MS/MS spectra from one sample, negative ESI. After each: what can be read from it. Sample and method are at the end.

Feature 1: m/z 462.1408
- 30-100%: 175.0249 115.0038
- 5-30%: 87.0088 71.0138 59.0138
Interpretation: Best ion formula, uncertain: C22H24NO10-. Energy setting: 27.5.
Annotated peaks: m/z 59.0138 C2H3O2-; m/z 71.0138 C3H3O2-; m/z 87.0088 C3H3O3-; m/z 115.0038 C4H3O4-; m/z 175.0249 C6H7O6-

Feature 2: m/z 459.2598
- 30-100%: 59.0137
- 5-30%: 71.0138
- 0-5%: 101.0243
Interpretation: Composition C23H39O9-; not identified further. Energy setting: 27.5.
Annotated peaks: m/z 59.0137 C2H3O2-; m/z 71.0138 C3H3O2-; m/z 101.0243 C4H5O3-

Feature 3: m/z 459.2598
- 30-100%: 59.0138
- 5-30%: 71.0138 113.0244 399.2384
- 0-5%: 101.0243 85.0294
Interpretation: Composition C23H39O9-; not identified further. Energy setting: 27.5.
Annotated peaks: m/z 59.0138 C2H3O2-; m/z 71.0138 C3H3O2-; m/z 113.0244 C5H5O3-

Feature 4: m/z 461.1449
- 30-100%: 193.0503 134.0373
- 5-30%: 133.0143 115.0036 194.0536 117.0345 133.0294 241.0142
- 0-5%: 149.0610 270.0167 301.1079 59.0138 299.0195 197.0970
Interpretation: Ion C23H25O10-, likely [M-H]- of C23H26O10; structure open. Energy setting: 27.5.
Annotated peaks: m/z 59.0138 C2H3O2-; m/z 115.0036 C4H3O4-; m/z 117.0345 C8H5O-; m/z 133.0143 C4H5O5-; m/z 133.0294 C8H5O2-; m/z 134.0373 C8H6O2-•; m/z 149.0610 C9H9O2-; m/z 193.0503 C10H9O4-; m/z 197.0970 C14H13O-

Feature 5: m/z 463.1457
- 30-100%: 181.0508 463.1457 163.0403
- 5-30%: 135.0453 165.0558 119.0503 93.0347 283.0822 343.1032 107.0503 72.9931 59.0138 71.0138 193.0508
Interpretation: Ion C19H27O13-, likely [M-H]- of C19H28O13; structure open. Energy setting: 27.5.
Annotated peaks: m/z 59.0138 C2H3O2-; m/z 71.0138 C3H3O2-; m/z 72.9931 C2HO3-; m/z 93.0347 C6H5O-; m/z 107.0503 C7H7O-; m/z 119.0503 C8H7O-; m/z 135.0453 C8H7O2-; m/z 163.0403 C9H7O3-; m/z 165.0558 C9H9O3-; m/z 181.0508 C9H9O4-; m/z 193.0508 C10H9O4-; m/z 463.1457 C19H27O13- (precursor)

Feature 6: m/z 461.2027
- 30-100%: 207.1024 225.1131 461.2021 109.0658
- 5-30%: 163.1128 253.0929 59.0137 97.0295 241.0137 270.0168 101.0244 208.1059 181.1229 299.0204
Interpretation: Ion C21H33O11-, likely [M-H]- of C21H34O11; structure open. Energy setting: 27.5.
Annotated peaks: m/z 59.0137 C2H3O2-; m/z 97.0295 C5H5O2-; m/z 101.0244 C4H5O3-; m/z 109.0658 C7H9O-; m/z 163.1128 C11H15O-; m/z 207.1024 C12H15O3-; m/z 225.1131 C12H17O4-; m/z 253.0929 C9H17O8-; m/z 461.2021 C21H33O11- (precursor)

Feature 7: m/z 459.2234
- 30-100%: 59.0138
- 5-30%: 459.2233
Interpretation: Ion C22H35O10-, likely [M-H]- of C22H36O10; structure open. Energy setting: 27.5.
Annotated peaks: m/z 59.0138 C2H3O2-; m/z 459.2233 C22H35O10- (precursor)

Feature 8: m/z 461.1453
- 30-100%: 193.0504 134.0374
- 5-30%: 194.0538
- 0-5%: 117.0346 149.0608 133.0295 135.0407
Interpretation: Ion C23H25O10-, likely [M-H]- of C23H26O10; structure open. Energy setting: 27.5.
Annotated peaks: m/z 117.0346 C8H5O-; m/z 133.0295 C8H5O2-; m/z 134.0374 C8H6O2-•; m/z 149.0608 C9H9O2-; m/z 193.0504 C10H9O4-

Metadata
Organism listed for the study: Bletilla striata
MS platform: Q Exactive
Dataset: Reference metabolome of Bletilla striata, several tissues, redundant spectra removed
